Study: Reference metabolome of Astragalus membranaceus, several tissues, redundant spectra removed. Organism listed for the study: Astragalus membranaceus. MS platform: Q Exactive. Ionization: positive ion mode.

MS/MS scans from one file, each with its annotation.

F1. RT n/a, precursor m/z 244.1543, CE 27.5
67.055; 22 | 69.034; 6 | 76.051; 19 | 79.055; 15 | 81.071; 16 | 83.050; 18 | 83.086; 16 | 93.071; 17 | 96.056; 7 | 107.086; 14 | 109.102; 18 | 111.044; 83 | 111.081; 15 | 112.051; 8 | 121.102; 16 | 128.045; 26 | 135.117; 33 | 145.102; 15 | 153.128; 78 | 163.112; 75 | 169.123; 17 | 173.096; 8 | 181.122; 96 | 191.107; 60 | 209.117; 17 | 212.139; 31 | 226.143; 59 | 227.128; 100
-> Composition C12H22NO4+; not identified further.
Assigned peaks: m/z 67.055 C5H7+; m/z 69.034 C4H5O+; m/z 79.055 C6H7+; m/z 81.071 C6H9+; m/z 83.050 C5H7O+; m/z 83.086 C6H11+; m/z 93.071 C7H9+; m/z 107.086 C8H11+; m/z 109.102 C8H13+; m/z 111.044 C6H7O2+; m/z 111.081 C7H11O+; m/z 121.102 C9H13+; m/z 135.117 C10H15+; m/z 145.102 C11H13+; m/z 153.128 C10H17O+; m/z 163.112 C11H15O+; m/z 169.123 C10H17O2+; m/z 173.096 C12H13O+; m/z 181.122 C11H17O2+; m/z 191.107 C12H15O2+; m/z 209.117 C12H17O3+; m/z 226.143 C12H20NO3+; m/z 227.128 C12H19O4+

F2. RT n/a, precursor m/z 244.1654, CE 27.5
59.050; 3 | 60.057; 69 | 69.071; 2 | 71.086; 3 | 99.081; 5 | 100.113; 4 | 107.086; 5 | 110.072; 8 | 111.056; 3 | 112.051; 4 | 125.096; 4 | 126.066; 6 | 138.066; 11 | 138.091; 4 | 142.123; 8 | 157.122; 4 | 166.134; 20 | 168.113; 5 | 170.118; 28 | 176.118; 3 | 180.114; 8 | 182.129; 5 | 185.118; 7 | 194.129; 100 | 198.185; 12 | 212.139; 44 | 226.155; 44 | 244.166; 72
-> C11H22N3O3+; most likely C11H21N3O3 as [M+H]+. No structure assigned.
Assigned peaks: m/z 99.081 C6H11O+; m/z 107.086 C8H11+; m/z 110.072 C5H8N3+; m/z 126.066 C5H8N3O+; m/z 138.091 C8H12NO+; m/z 142.123 C8H16NO+; m/z 157.122 C9H17O2+; m/z 166.134 C9H16N3+; m/z 168.113 C8H14N3O+; m/z 170.118 C9H16NO2+; m/z 180.114 C9H14N3O+; m/z 182.129 C9H16N3O+; m/z 185.118 C10H17O3+; m/z 194.129 C10H16N3O+; m/z 212.139 C10H18N3O2+; m/z 226.155 C11H20N3O2+; m/z 244.166 C11H22N3O3+ (precursor)

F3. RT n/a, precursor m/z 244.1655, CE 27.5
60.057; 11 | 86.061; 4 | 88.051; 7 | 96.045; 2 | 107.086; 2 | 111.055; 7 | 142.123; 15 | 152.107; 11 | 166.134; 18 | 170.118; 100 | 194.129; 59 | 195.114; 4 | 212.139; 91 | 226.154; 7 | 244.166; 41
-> C11H22N3O3+; most likely C11H21N3O3 as [M+H]+. No structure assigned.
Assigned peaks: m/z 86.061 C4H8NO+; m/z 111.055 C5H7N2O+; m/z 142.123 C8H16NO+; m/z 152.107 C9H14NO+; m/z 166.134 C9H16N3+; m/z 170.118 C9H16NO2+; m/z 194.129 C10H16N3O+; m/z 212.139 C10H18N3O2+; m/z 244.166 C11H22N3O3+ (precursor)

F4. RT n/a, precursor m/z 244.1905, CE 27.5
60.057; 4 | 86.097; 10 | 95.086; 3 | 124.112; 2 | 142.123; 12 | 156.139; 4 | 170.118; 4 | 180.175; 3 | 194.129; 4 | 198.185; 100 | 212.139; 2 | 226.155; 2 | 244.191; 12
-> C13H26NO3+; most likely C13H25NO3 as [M+H]+. No structure assigned. Class: Carboxylic acids and derivatives.
Assigned peaks: m/z 86.097 C5H12N+; m/z 142.123 C8H16NO+; m/z 156.139 C9H18NO+; m/z 198.185 C12H24NO+; m/z 244.191 C13H26NO3+ (precursor)

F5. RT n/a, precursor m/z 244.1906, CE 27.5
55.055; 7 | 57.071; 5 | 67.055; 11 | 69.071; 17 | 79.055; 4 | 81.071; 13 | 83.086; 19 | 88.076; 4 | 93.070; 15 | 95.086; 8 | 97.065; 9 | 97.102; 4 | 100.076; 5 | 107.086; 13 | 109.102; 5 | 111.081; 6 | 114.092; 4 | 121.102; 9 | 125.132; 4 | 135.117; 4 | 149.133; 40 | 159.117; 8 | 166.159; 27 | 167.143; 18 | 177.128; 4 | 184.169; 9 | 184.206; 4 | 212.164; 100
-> C13H26NO3+; most likely C13H25NO3 as [M+H]+. No structure assigned. Class: Fatty Acyls.
Assigned peaks: m/z 55.055 C4H7+; m/z 57.071 C4H9+; m/z 67.055 C5H7+; m/z 69.071 C5H9+; m/z 79.055 C6H7+; m/z 81.071 C6H9+; m/z 83.086 C6H11+; m/z 93.070 C7H9+; m/z 95.086 C7H11+; m/z 97.065 C6H9O+; m/z 100.076 C5H10NO+; m/z 107.086 C8H11+; m/z 109.102 C8H13+; m/z 111.081 C7H11O+; m/z 121.102 C9H13+; m/z 149.133 C11H17+; m/z 159.117 C12H15+; m/z 166.159 C11H20N+; m/z 167.143 C11H19O+; m/z 184.169 C11H22NO+; m/z 212.164 C12H22NO2+

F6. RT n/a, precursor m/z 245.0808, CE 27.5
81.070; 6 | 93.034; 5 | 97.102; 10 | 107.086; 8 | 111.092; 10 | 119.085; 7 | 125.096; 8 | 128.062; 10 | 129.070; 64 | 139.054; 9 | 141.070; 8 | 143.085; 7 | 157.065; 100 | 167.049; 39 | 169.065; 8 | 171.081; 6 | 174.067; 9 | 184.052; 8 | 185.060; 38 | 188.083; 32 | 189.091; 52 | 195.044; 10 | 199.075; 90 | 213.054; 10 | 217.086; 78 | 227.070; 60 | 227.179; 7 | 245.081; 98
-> C14H13O4+; most likely C14H12O4 as [M+H]+. No structure assigned.
Assigned peaks: m/z 81.070 C6H9+; m/z 93.034 C6H5O+; m/z 129.070 C10H9+; m/z 139.054 C11H7+; m/z 141.070 C11H9+; m/z 143.085 C11H11+; m/z 157.065 C11H9O+; m/z 167.049 C12H7O+; m/z 169.065 C12H9O+; m/z 171.081 C12H11O+; m/z 185.060 C12H9O2+; m/z 188.083 C12H12O2+•; m/z 189.091 C12H13O2+; m/z 195.044 C13H7O2+; m/z 199.075 C13H11O2+; m/z 213.054 C13H9O3+; m/z 217.086 C13H13O3+; m/z 227.070 C14H11O3+; m/z 245.081 C14H13O4+ (precursor)

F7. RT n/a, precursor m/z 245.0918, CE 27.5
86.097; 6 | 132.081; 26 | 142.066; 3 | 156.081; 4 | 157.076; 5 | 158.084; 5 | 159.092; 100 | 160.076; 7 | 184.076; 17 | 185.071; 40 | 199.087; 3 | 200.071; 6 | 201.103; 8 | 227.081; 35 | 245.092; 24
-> Composition C13H13N2O3+; not identified further.
Candidates for C13H12N2O3 [M+H]+, with the chance of each: O=C(O)CC(=O)NC=Cc1c[nH]c2ccccc12 (in silico), p=10%; 4-(1H-indol-3-yl)-2-oxopyrrolidine-3-carboxylic acid, O=C(O)C1C(=O)NCC1c1c[nH]c2ccccc12, p=8%; something else, p=82%
Assigned peaks: m/z 132.081 C9H10N+; m/z 156.081 C11H10N+; m/z 157.076 C10H9N2+; m/z 159.092 C10H11N2+; m/z 160.076 C10H10NO+; m/z 184.076 C12H10NO+; m/z 185.071 C11H9N2O+; m/z 200.071 C12H10NO2+; m/z 201.103 C12H13N2O+; m/z 227.081 C13H11N2O2+; m/z 245.092 C13H13N2O3+ (precursor)

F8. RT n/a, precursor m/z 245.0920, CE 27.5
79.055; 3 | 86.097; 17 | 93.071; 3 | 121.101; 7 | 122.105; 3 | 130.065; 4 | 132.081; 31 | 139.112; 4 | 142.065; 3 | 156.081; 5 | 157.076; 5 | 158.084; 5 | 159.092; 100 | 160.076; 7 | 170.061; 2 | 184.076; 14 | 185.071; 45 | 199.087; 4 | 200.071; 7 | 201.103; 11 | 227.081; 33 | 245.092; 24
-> Composition C13H13N2O3+; not identified further.
Candidates for C13H12N2O3 [M+H]+, with the chance of each: O=C(O)CC(=O)NC=Cc1c[nH]c2ccccc12 (in silico), p=10%; 4-(1H-indol-3-yl)-2-oxopyrrolidine-3-carboxylic acid, O=C(O)C1C(=O)NCC1c1c[nH]c2ccccc12, p=8%; something else, p=82%
Assigned peaks: m/z 132.081 C9H10N+; m/z 156.081 C11H10N+; m/z 157.076 C10H9N2+; m/z 159.092 C10H11N2+; m/z 160.076 C10H10NO+; m/z 184.076 C12H10NO+; m/z 185.071 C11H9N2O+; m/z 200.071 C12H10NO2+; m/z 201.103 C12H13N2O+; m/z 227.081 C13H11N2O2+; m/z 245.092 C13H13N2O3+ (precursor)

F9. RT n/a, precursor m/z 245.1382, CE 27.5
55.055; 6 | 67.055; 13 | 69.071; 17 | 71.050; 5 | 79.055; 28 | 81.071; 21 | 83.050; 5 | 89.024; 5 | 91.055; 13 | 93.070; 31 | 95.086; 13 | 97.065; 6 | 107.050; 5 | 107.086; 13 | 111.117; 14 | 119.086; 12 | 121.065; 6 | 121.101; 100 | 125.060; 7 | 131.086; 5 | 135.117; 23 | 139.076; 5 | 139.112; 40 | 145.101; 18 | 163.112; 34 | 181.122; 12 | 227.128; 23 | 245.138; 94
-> C12H21O5+; most likely C12H20O5 as [M+H]+. No structure assigned.
Candidates for C12H20O5 [M+H]+, with the chance of each: Pandangolide 1a, CC1CCCCCC(O)C(=O)C(O)CC(=O)O1, p=9%; 6-[5-(carboxymethyl)oxolan-2-yl]hexanoic acid, O=C(O)CCCCCC1CCC(CC(=O)O)O1, p=5%; O=C(O)CCCCCCCC1OC(=O)CC1O, p=3%; something else, p=83%
Assigned peaks: m/z 55.055 C4H7+; m/z 67.055 C5H7+; m/z 69.071 C5H9+; m/z 71.050 C4H7O+; m/z 79.055 C6H7+; m/z 81.071 C6H9+; m/z 83.050 C5H7O+; m/z 89.024 C3H5O3+; m/z 91.055 C7H7+; m/z 93.070 C7H9+; m/z 95.086 C7H11+; m/z 97.065 C6H9O+; m/z 107.050 C7H7O+; m/z 107.086 C8H11+; m/z 111.117 C8H15+; m/z 119.086 C9H11+; m/z 121.065 C8H9O+; m/z 121.101 C9H13+; m/z 125.060 C7H9O2+; m/z 131.086 C10H11+; m/z 135.117 C10H15+; m/z 139.076 C8H11O2+; m/z 139.112 C9H15O+; m/z 145.101 C11H13+; m/z 163.112 C11H15O+; m/z 181.122 C11H17O2+; m/z 227.128 C12H19O4+; m/z 245.138 C12H21O5+ (precursor)

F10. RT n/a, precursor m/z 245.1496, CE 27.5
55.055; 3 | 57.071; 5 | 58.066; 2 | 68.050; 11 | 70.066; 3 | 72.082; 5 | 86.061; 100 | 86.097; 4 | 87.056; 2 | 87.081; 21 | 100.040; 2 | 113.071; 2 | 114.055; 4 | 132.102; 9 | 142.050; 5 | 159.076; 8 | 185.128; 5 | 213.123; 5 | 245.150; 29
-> C11H21N2O4+; most likely C11H20N2O4 as [M+H]+. No structure assigned. Class: Carboxylic acids and derivatives.
Assigned peaks: m/z 57.071 C4H9+; m/z 68.050 C4H6N+; m/z 72.082 C4H10N+; m/z 86.061 C4H8NO+; m/z 87.081 C5H11O+; m/z 132.102 C6H14NO2+; m/z 142.050 C6H8NO3+; m/z 159.076 C6H11N2O3+; m/z 185.128 C9H17N2O2+; m/z 213.123 C10H17N2O3+; m/z 245.150 C11H21N2O4+ (precursor)

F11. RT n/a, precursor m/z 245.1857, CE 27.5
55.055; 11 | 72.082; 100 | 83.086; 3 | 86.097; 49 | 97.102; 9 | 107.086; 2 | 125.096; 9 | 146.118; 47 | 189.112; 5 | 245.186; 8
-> C12H25N2O3+; most likely C12H24N2O3 as [M+H]+. No structure assigned. Class: Carboxylic acids and derivatives.
Assigned peaks: m/z 55.055 C4H7+; m/z 72.082 C4H10N+; m/z 86.097 C5H12N+; m/z 97.102 C7H13+; m/z 125.096 C8H13O+; m/z 146.118 C7H16NO2+; m/z 245.186 C12H25N2O3+ (precursor)

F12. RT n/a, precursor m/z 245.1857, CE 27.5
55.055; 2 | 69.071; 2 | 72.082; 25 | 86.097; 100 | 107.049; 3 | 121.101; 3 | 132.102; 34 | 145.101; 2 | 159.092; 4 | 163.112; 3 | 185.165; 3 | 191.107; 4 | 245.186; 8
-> C12H25N2O3+; most likely C12H24N2O3 as [M+H]+. No structure assigned. Class: Carboxylic acids and derivatives.
Candidates for C12H24N2O3 [M+H]+, with the chance of each: Isoleucylisoleucine, CCC(C)C(N)C(=O)NC(C(=O)O)C(C)CC, p=6%; Leucylleucine, CC(C)CC(N)C(=O)NC(CC(C)C)C(=O)O, p=5%; H-Leu-Ile-OH, CCC(C)C(NC(=O)C(N)CC(C)C)C(=O)O, p=5%; H-Ile-Leu-OH, CCC(C)C(N)C(=O)NC(CC(C)C)C(=O)O, p=4%; something else, p=80%
Assigned peaks: m/z 72.082 C4H10N+; m/z 86.097 C5H12N+; m/z 132.102 C6H14NO2+; m/z 245.186 C12H25N2O3+ (precursor)

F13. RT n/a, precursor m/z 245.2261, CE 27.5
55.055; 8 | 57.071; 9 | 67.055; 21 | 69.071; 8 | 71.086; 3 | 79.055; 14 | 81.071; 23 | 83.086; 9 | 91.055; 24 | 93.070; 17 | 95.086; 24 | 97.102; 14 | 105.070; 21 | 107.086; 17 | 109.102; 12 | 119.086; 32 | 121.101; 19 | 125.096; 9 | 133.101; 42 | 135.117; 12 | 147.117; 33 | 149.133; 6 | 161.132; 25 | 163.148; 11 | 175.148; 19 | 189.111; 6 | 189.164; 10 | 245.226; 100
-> Composition C18H29+; not identified further.
Assigned peaks: m/z 55.055 C4H7+; m/z 57.071 C4H9+; m/z 67.055 C5H7+; m/z 69.071 C5H9+; m/z 71.086 C5H11+; m/z 79.055 C6H7+; m/z 81.071 C6H9+; m/z 83.086 C6H11+; m/z 91.055 C7H7+; m/z 93.070 C7H9+; m/z 95.086 C7H11+; m/z 97.102 C7H13+; m/z 105.070 C8H9+; m/z 107.086 C8H11+; m/z 109.102 C8H13+; m/z 119.086 C9H11+; m/z 121.101 C9H13+; m/z 133.101 C10H13+; m/z 135.117 C10H15+; m/z 147.117 C11H15+; m/z 149.133 C11H17+; m/z 161.132 C12H17+; m/z 163.148 C12H19+; m/z 175.148 C13H19+; m/z 189.164 C14H21+; m/z 245.226 C18H29+ (precursor)

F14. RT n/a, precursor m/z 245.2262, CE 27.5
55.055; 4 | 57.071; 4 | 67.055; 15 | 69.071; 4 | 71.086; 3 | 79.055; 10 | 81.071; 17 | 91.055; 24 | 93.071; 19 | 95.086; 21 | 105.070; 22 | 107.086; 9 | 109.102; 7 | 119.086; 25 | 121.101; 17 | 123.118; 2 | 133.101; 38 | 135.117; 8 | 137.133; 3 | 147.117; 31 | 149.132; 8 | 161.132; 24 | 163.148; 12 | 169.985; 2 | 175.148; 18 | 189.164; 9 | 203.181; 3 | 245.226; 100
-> Composition C18H29+; not identified further.
Assigned peaks: m/z 55.055 C4H7+; m/z 57.071 C4H9+; m/z 67.055 C5H7+; m/z 69.071 C5H9+; m/z 71.086 C5H11+; m/z 79.055 C6H7+; m/z 81.071 C6H9+; m/z 91.055 C7H7+; m/z 93.071 C7H9+; m/z 95.086 C7H11+; m/z 105.070 C8H9+; m/z 107.086 C8H11+; m/z 109.102 C8H13+; m/z 119.086 C9H11+; m/z 121.101 C9H13+; m/z 123.118 C9H15+; m/z 133.101 C10H13+; m/z 135.117 C10H15+; m/z 137.133 C10H17+; m/z 147.117 C11H15+; m/z 149.132 C11H17+; m/z 161.132 C12H17+; m/z 163.148 C12H19+; m/z 175.148 C13H19+; m/z 189.164 C14H21+; m/z 203.181 C15H23+; m/z 245.226 C18H29+ (precursor)

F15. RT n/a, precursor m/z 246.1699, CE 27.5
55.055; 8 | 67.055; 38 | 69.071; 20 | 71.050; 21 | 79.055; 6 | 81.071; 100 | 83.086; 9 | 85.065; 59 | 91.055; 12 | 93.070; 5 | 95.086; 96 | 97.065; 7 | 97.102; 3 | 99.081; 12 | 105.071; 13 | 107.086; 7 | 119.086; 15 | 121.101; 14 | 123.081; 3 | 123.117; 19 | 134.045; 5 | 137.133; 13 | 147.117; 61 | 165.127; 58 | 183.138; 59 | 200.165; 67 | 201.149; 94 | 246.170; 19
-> Composition C12H24NO4+; not identified further.
Assigned peaks: m/z 55.055 C4H7+; m/z 67.055 C5H7+; m/z 69.071 C5H9+; m/z 71.050 C4H7O+; m/z 79.055 C6H7+; m/z 81.071 C6H9+; m/z 83.086 C6H11+; m/z 85.065 C5H9O+; m/z 91.055 C7H7+; m/z 93.070 C7H9+; m/z 95.086 C7H11+; m/z 97.065 C6H9O+; m/z 99.081 C6H11O+; m/z 105.071 C8H9+; m/z 107.086 C8H11+; m/z 119.086 C9H11+; m/z 121.101 C9H13+; m/z 123.117 C9H15+; m/z 137.133 C10H17+; m/z 147.117 C11H15+; m/z 165.127 C11H17O+; m/z 183.138 C11H19O2+; m/z 200.165 C11H22NO2+; m/z 201.149 C11H21O3+; m/z 246.170 C12H24NO4+ (precursor)

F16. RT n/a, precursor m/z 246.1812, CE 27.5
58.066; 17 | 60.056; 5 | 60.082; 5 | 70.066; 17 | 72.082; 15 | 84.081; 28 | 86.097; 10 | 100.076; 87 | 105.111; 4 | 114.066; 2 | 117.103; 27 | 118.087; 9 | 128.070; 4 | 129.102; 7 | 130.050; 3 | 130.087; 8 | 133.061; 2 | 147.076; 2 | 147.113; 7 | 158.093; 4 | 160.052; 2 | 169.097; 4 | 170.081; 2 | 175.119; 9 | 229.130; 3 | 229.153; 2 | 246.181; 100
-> Composition C11H24N3O3+; not identified further.
Assigned peaks: m/z 58.066 C3H8N+; m/z 60.082 C3H10N+; m/z 70.066 C4H8N+; m/z 72.082 C4H10N+; m/z 84.081 C5H10N+; m/z 86.097 C5H12N+; m/z 100.076 C5H10NO+; m/z 117.103 C5H13N2O+; m/z 118.087 C5H12NO2+; m/z 128.070 C6H10NO2+; m/z 129.102 C6H13N2O+; m/z 130.087 C6H12NO2+; m/z 147.113 C6H15N2O2+; m/z 158.093 C6H12N3O2+; m/z 169.097 C8H13N2O2+; m/z 246.181 C11H24N3O3+ (precursor)

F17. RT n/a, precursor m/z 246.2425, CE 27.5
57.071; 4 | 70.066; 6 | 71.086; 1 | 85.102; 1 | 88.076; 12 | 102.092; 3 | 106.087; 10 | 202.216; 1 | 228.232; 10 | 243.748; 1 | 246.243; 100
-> Composition C14H32NO2+; not identified further.
Assigned peaks: m/z 57.071 C4H9+; m/z 71.086 C5H11+; m/z 85.102 C6H13+; m/z 202.216 C12H28NO+; m/z 228.232 C14H30NO+; m/z 246.243 C14H32NO2+ (precursor)

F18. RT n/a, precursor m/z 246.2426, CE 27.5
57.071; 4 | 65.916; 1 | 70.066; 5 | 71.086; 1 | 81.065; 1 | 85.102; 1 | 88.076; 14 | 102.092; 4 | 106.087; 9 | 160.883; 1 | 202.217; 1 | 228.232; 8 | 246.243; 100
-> Composition C14H32NO2+; not identified further.
Assigned peaks: m/z 57.071 C4H9+; m/z 71.086 C5H11+; m/z 85.102 C6H13+; m/z 202.217 C12H28NO+; m/z 228.232 C14H30NO+; m/z 246.243 C14H32NO2+ (precursor)

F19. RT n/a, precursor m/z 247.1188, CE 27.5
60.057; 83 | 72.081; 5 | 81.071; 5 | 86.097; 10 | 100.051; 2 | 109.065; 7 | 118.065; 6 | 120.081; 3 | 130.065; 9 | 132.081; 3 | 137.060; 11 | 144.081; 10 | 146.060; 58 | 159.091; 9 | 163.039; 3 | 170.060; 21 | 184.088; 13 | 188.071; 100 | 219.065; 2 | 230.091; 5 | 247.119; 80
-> C12H15N4O2+; most likely C12H14N4O2 as [M+H]+. No structure assigned.
Candidates for C12H14N4O2 [M+H]+, with the chance of each: 2-(diaminomethylideneamino)-3-(1H-indol-3-yl)propanoic acid, NC(N)=NC(Cc1c[nH]c2ccccc12)C(=O)O, p=43%; something else, p=57%
Assigned peaks: m/z 72.081 C4H10N+; m/z 81.071 C6H9+; m/z 109.065 C7H9O+; m/z 118.065 C8H8N+; m/z 130.065 C9H8N+; m/z 137.060 C8H9O2+; m/z 144.081 C10H10N+; m/z 146.060 C9H8NO+; m/z 159.091 C10H11N2+; m/z 170.060 C11H8NO+; m/z 184.088 C11H10N3+; m/z 188.071 C11H10NO2+; m/z 247.119 C12H15N4O2+ (precursor)

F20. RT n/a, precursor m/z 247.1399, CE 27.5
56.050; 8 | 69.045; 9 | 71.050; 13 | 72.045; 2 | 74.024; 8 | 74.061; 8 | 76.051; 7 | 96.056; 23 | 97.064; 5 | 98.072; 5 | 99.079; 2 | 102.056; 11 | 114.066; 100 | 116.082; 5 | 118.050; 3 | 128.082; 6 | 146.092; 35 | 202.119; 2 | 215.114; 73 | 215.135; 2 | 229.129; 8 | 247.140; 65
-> Composition C9H19N4O4+; not identified further. Class: Carboxylic acids and derivatives.
Assigned peaks: m/z 56.050 C3H6N+; m/z 69.045 C3H5N2+; m/z 71.050 C4H7O+; m/z 74.024 C2H4NO2+; m/z 74.061 C3H8NO+; m/z 96.056 C4H6N3+; m/z 98.072 C4H8N3+; m/z 102.056 C4H8NO2+; m/z 114.066 C4H8N3O+; m/z 116.082 C4H10N3O+; m/z 128.082 C5H10N3O+; m/z 146.092 C5H12N3O2+; m/z 215.114 C8H15N4O3+; m/z 229.129 C9H17N4O3+; m/z 247.140 C9H19N4O4+ (precursor)

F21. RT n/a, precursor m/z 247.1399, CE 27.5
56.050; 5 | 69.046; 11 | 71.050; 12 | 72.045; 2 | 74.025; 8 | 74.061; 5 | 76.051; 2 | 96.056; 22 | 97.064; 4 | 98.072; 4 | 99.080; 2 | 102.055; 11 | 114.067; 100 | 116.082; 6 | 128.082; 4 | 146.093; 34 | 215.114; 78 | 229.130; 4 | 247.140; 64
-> Composition C9H19N4O4+; not identified further. Class: Carboxylic acids and derivatives.
Assigned peaks: m/z 56.050 C3H6N+; m/z 69.046 C3H5N2+; m/z 71.050 C4H7O+; m/z 74.025 C2H4NO2+; m/z 74.061 C3H8NO+; m/z 96.056 C4H6N3+; m/z 98.072 C4H8N3+; m/z 102.055 C4H8NO2+; m/z 114.067 C4H8N3O+; m/z 116.082 C4H10N3O+; m/z 146.093 C5H12N3O2+; m/z 215.114 C8H15N4O3+; m/z 229.130 C9H17N4O3+; m/z 247.140 C9H19N4O4+ (precursor)

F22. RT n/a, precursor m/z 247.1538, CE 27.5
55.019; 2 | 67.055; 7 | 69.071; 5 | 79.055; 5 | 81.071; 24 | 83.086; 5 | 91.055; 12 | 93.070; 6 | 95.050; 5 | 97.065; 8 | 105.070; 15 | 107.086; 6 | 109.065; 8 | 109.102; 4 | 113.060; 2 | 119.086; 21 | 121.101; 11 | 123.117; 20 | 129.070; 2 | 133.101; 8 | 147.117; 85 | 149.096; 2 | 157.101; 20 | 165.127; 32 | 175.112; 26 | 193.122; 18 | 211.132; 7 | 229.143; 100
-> C12H23O5+; most likely C12H22O5 as [M+H]+. No structure assigned.
Candidates for C12H22O5 [M+H]+, with the chance of each: 3-hydroxydodecanedioic acid, O=C(O)CCCCCCCCC(O)CC(=O)O, p=43%; 6-hydroxydodecanedioic acid, O=C(O)CCCCCC(O)CCCCC(=O)O, p=8%; 5-hydroxydodecanedioic acid, O=C(O)CCCCCCC(O)CCCC(=O)O, p=5%; something else, p=44%
Assigned peaks: m/z 67.055 C5H7+; m/z 69.071 C5H9+; m/z 79.055 C6H7+; m/z 81.071 C6H9+; m/z 83.086 C6H11+; m/z 91.055 C7H7+; m/z 93.070 C7H9+; m/z 95.050 C6H7O+; m/z 97.065 C6H9O+; m/z 105.070 C8H9+; m/z 107.086 C8H11+; m/z 109.065 C7H9O+; m/z 109.102 C8H13+; m/z 119.086 C9H11+; m/z 121.101 C9H13+; m/z 123.117 C9H15+; m/z 133.101 C10H13+; m/z 147.117 C11H15+; m/z 157.101 C12H13+; m/z 165.127 C11H17O+; m/z 175.112 C12H15O+; m/z 193.122 C12H17O2+; m/z 211.132 C12H19O3+; m/z 229.143 C12H21O4+
